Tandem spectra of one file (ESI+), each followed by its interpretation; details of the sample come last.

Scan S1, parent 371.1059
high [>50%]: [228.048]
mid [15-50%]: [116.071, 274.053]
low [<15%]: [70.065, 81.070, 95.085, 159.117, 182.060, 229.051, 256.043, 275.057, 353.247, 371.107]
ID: Ion formula C19H19N2O4S+; adduct and structure open. Likely class: Carboxylic acids and derivatives. Observed at 269 s.
Assigned peaks: 70.065 = C4H8N+; 116.071 = C5H10NO2+; 228.048 = C13H10NOS+ (C6H9NO3 lost); 256.043 = C14H10NO2S+ (C5H9NO2 lost); 274.053 = C14H12NO3S+ (C5H7NO lost); 371.107 = C19H19N2O4S+ (precursor)

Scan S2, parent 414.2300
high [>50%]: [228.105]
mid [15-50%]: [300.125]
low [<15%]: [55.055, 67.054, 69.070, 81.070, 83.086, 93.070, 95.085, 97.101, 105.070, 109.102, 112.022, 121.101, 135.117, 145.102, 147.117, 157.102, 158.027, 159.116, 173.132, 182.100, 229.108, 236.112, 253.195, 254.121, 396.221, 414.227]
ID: Level 4: C21H35NO5S | [M+H]+. Observed at 276 s.
Assigned peaks: 67.054 = C5H7+; 81.070 = C6H9+; 95.085 = C7H11+; 105.070 = C8H9+; 112.022 = C5H6NS+; 121.101 = C9H13+; 145.102 = C11H13+; 158.027 = C6H8NO2S+; 182.100 = C10H16NS+; 228.105 = C11H18NO2S+ (C10H18O3 lost); 300.125 = C14H22NO4S+ (C7H14O lost); 414.227 = C21H36NO5S+ (precursor)

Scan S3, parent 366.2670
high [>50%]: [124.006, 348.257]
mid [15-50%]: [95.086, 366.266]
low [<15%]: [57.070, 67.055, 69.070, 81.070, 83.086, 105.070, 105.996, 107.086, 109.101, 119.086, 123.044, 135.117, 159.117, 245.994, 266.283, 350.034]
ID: C18H40NO4S+; most likely C18H39NO4S as [M+H]+. No structure assigned. Likely class: Organic sulfonic acids and derivatives. Observed at 366 s.
Assigned peaks: 57.070 = C4H9+; 67.055 = C5H7+; 69.070 = C5H9+; 81.070 = C6H9+; 83.086 = C6H11+; 95.086 = C7H11+; 105.070 = C8H9+; 105.996 = C2H4NO2S+; 107.086 = C8H11+; 109.101 = C8H13+; 119.086 = C9H11+; 123.044 = C7H7O2+; 124.006 = C2H6NO3S+; 135.117 = C10H15+; 159.117 = C12H15+; 266.283 = C18H36N+ (H4O4S lost); 348.257 = C18H38NO3S+ (H2O lost); 366.266 = C18H40NO4S+ (precursor)
Ranked candidates for C18H39NO4S [M+H]+: 2-amino-3-hydroxy-octadecane-1-sulfonate, CCCCCCCCCCCCCCCC(O)C(N)CS(=O)(=O)O: 49%; none of these: 51%

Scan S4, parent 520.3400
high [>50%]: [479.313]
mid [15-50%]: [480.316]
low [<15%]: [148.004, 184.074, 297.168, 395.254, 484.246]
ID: Unassigned. Observed at 383 s.

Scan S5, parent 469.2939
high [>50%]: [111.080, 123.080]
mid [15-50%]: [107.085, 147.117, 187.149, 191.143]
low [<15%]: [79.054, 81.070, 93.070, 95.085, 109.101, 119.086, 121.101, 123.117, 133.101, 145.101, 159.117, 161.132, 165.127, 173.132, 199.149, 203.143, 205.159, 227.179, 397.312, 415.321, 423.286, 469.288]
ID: Ion formula C29H41O5+; adduct and structure open. Observed at 350 s.
Assigned peaks: 79.054 = C6H7+; 81.070 = C6H9+; 93.070 = C7H9+; 95.085 = C7H11+; 107.085 = C8H11+; 109.101 = C8H13+; 111.080 = C7H11O+; 119.086 = C9H11+; 121.101 = C9H13+; 123.080 = C8H11O+; 123.117 = C9H15+; 133.101 = C10H13+; 145.101 = C11H13+; 147.117 = C11H15+; 159.117 = C12H15+; 161.132 = C12H17+; 165.127 = C11H17O+; 173.132 = C13H17+; 187.149 = C14H19+; 191.143 = C13H19O+; 199.149 = C15H19+; 203.143 = C14H19O+; 205.159 = C14H21O+; 227.179 = C17H23+

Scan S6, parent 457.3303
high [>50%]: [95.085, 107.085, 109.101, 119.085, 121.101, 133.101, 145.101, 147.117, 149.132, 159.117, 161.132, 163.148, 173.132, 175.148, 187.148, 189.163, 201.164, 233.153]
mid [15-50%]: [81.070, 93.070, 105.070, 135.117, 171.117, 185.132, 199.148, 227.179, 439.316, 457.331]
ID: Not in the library, but it fragments like Platanic acid (CC(=O)C1CCC2(C(=O)O)CCC3(C)C(CCC4C5(C)CCC(O)C(C)(C)C5CCC43C)C12) offset by -2.0157 = -H2. Formula C29H44O4, [M+H]+. Suggests two fewer hydrogens (one more ring or double bond). The scaffold is a hypothesis. Observed at 321 s.
Assigned peaks: 81.070 = C6H9+; 93.070 = C7H9+; 95.085 = C7H11+; 105.070 = C8H9+; 107.085 = C8H11+; 109.101 = C8H13+; 119.085 = C9H11+; 121.101 = C9H13+; 133.101 = C10H13+; 135.117 = C10H15+; 145.101 = C11H13+; 147.117 = C11H15+; 149.132 = C11H17+; 159.117 = C12H15+; 161.132 = C12H17+; 163.148 = C12H19+; 171.117 = C13H15+; 173.132 = C13H17+; 175.148 = C13H19+; 185.132 = C14H17+; 187.148 = C14H19+; 189.163 = C14H21+; 199.148 = C15H19+; 201.164 = C15H21+; 233.153 = C15H21O2+; 457.331 = C29H45O4+ (precursor)

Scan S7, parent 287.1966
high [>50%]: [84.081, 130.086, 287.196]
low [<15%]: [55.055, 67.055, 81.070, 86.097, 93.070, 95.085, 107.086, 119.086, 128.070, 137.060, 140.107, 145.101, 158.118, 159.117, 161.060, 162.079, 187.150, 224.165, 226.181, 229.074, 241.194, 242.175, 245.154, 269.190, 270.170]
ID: C14H27N2O4+; most likely C14H26N2O4 as [M+H]+. No structure assigned. Likely class: Carboxylic acids and derivatives. Observed at 256 s.
Assigned peaks: 67.055 = C5H7+; 81.070 = C6H9+; 84.081 = C5H10N+; 93.070 = C7H9+ (C7H18N2O4 lost); 95.085 = C7H11+ (C7H16N2O4 lost); 130.086 = C6H12NO2+ (C8H15NO2 lost); 137.060 = C8H9O2+ (C6H18N2O2 lost); 158.118 = C8H16NO2+ (C6H11NO2 lost); 159.117 = C12H15+ (C2H12N2O4 lost); 224.165 = C13H22NO2+ (CH5NO2 lost); 226.181 = C13H24NO2+ (CH3NO2 lost); 242.175 = C13H24NO3+ (CH3NO lost); 270.170 = C14H24NO4+ (NH3 lost); 287.196 = C14H27N2O4+ (precursor)

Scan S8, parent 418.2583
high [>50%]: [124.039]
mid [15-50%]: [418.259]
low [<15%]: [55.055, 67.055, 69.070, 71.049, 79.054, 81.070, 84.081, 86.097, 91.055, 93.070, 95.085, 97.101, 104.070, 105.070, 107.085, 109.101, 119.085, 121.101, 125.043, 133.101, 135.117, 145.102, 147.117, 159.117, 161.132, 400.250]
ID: C24H36NO5+ fits the precursor and fragments; [M+H]+ of C24H35NO5. Structure not assigned. Observed at 260 s.
Assigned peaks: 71.049 = C4H7O+; 81.070 = C6H9+; 93.070 = C7H9+; 95.085 = C7H11+; 104.070 = C4H10NO2+; 107.085 = C8H11+; 109.101 = C8H13+; 121.101 = C9H13+; 124.039 = C6H6NO2+; 400.250 = C24H34NO4+ (H2O lost); 418.259 = C24H36NO5+ (precursor)

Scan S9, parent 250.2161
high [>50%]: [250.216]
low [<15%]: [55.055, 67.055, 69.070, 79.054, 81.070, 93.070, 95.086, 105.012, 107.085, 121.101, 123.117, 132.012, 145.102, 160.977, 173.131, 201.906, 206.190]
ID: Ion formula C16H28NO+; adduct and structure open. Observed at 234 s.
Assigned peaks: 55.055 = C4H7+ (C12H21NO lost); 67.055 = C5H7+ (C11H21NO lost); 69.070 = C5H9+ (C11H19NO lost); 79.054 = C6H7+ (C10H21NO lost); 81.070 = C6H9+ (C10H19NO lost); 93.070 = C7H9+ (C9H19NO lost); 95.086 = C7H11+ (C9H17NO lost); 107.085 = C8H11+ (C8H17NO lost); 121.101 = C9H13+ (C7H15NO lost); 123.117 = C9H15+ (C7H13NO lost); 206.190 = C14H24N+ (C2H4O lost); 250.216 = C16H28NO+ (precursor)

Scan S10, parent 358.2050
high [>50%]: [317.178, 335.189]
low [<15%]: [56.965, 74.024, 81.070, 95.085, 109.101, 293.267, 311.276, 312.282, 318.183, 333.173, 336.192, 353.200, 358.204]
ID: No confident match or formula. Observed at 286 s.

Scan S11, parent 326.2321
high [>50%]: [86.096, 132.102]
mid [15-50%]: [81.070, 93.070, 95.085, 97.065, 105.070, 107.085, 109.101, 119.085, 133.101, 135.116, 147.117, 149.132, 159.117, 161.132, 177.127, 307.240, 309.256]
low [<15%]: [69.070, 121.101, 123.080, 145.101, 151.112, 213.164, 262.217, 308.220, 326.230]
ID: C18H32NO4+; most likely C18H31NO4 as [M+H]+. No structure assigned. Observed at 271 s.
Assigned peaks: 69.070 = C5H9+; 81.070 = C6H9+; 86.096 = C5H12N+; 93.070 = C7H9+; 95.085 = C7H11+; 97.065 = C6H9O+; 105.070 = C8H9+; 107.085 = C8H11+; 109.101 = C8H13+; 119.085 = C9H11+; 121.101 = C9H13+; 123.080 = C8H11O+; 132.102 = C6H14NO2+ (C12H18O2 lost); 133.101 = C10H13+ (C8H19NO4 lost); 135.116 = C10H15+ (C8H17NO4 lost); 145.101 = C11H13+ (C7H19NO4 lost); 147.117 = C11H15+ (C7H17NO4 lost); 149.132 = C11H17+ (C7H15NO4 lost); 151.112 = C10H15O+ (C8H17NO3 lost); 159.117 = C12H15+ (C6H17NO4 lost); 161.132 = C12H17+ (C6H15NO4 lost); 177.127 = C12H17O+ (C6H15NO3 lost); 213.164 = C16H21+ (C2H11NO4 lost); 262.217 = C17H28NO+ (CH2O2 + H2O lost); 308.220 = C18H30NO3+ (H2O lost); 326.230 = C18H32NO4+ (precursor)

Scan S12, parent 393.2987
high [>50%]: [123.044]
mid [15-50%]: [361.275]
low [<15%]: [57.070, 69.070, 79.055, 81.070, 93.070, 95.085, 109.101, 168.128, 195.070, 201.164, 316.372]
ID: C24H41O4+; most likely C24H40O4 as [M+H]+. No structure assigned. Observed at 468 s.
Assigned peaks: 69.070 = C5H9+; 81.070 = C6H9+; 95.085 = C7H11+; 123.044 = C7H7O2+; 201.164 = C15H21+ (C9H20O4 lost); 361.275 = C23H37O3+ (CH4O lost)
Ranked candidates for C24H40O4 [M+H]+: COC(=O)CCCCCCCCCCCCCCCCc1cc(O)cc(O)c1 (in silico): 13%; none of these: 87%

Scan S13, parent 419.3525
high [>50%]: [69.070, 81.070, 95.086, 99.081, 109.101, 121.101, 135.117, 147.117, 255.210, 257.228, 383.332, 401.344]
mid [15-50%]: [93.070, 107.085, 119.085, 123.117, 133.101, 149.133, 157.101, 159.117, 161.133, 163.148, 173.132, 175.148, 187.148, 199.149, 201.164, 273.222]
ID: Ion formula C27H47O3+; adduct and structure open. Likely class: Steroids and steroid derivatives. Observed at 403 s.
Assigned peaks: 69.070 = C5H9+; 81.070 = C6H9+; 93.070 = C7H9+; 95.086 = C7H11+; 99.081 = C6H11O+; 107.085 = C8H11+; 109.101 = C8H13+; 119.085 = C9H11+; 121.101 = C9H13+; 123.117 = C9H15+; 133.101 = C10H13+; 135.117 = C10H15+; 147.117 = C11H15+; 149.133 = C11H17+; 157.101 = C12H13+; 159.117 = C12H15+; 161.133 = C12H17+; 163.148 = C12H19+; 173.132 = C13H17+; 175.148 = C13H19+; 187.148 = C14H19+; 199.149 = C15H19+; 201.164 = C15H21+; 273.222 = C19H29O+ (C8H18O2 lost); 383.332 = C27H43O+ (2 H2O lost)

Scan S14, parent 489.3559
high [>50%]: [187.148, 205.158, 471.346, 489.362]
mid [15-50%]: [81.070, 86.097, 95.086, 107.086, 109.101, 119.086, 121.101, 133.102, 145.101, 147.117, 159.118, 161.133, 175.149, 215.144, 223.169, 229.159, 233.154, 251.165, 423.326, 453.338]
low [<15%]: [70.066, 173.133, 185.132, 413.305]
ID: Unknown. Observed at 220 s.

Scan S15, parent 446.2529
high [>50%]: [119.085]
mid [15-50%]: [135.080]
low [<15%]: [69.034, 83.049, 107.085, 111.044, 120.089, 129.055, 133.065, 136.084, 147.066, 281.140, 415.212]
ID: C25H36NO6+; most likely C25H32O6 as [M+NH4]+. No structure assigned. Observed at 333 s.
Assigned peaks: 69.034 = C4H5O+; 107.085 = C8H11+; 119.085 = C9H11+; 135.080 = C9H11O+
Ranked candidates for C25H32O6 [M+NH4]+: Cc1ccc(C2OC(C(O)CO)C3OC(c4ccc(C)c(C)c4)OC(C)C3O2)cc1C: 13%; Cc1ccc(C2OC3COC(c4ccc(C(C)C)cc4)OC3C(C(O)CO)O2)cc1C: 9%; Cc1ccc(C2OCC3OC(c4ccc(C(C)C)cc4)OC(C(O)CO)C3O2)cc1C: 5%; none of these: 73%

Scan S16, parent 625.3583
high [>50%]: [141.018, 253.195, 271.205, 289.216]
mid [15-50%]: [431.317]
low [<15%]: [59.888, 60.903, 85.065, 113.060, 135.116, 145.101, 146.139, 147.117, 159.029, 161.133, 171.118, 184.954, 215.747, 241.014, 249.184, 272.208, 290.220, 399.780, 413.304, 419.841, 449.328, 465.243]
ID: C33H53O11+; most likely C33H52O11 as [M+H]+. No structure assigned. Observed at 310 s.
Assigned peaks: 85.065 = C5H9O+; 113.060 = C6H9O2+; 135.116 = C10H15+; 141.018 = C6H5O4+; 145.101 = C11H13+; 147.117 = C11H15+; 159.029 = C6H7O5+; 249.184 = C16H25O2+; 253.195 = C19H25+; 271.205 = C19H27O+; 289.216 = C19H29O2+; 413.304 = C27H41O3+; 431.317 = C27H43O4+ (C6H10O7 lost); 449.328 = C27H45O5+ (C6H8O6 lost)

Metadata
Organism or sample type: Mus musculus
Mass spectrometer: Q Exactive
Extract: methanol-water (1:1)
Strain: C57BL/6N
Sleep: sleep deprivation
Material: stool
Method: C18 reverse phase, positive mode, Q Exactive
Treatment: BBS (control)
Time: post stress
Latitude and longitude as deposited: 42.06 N, 87.67 W
Project: ONR Primary - Stool
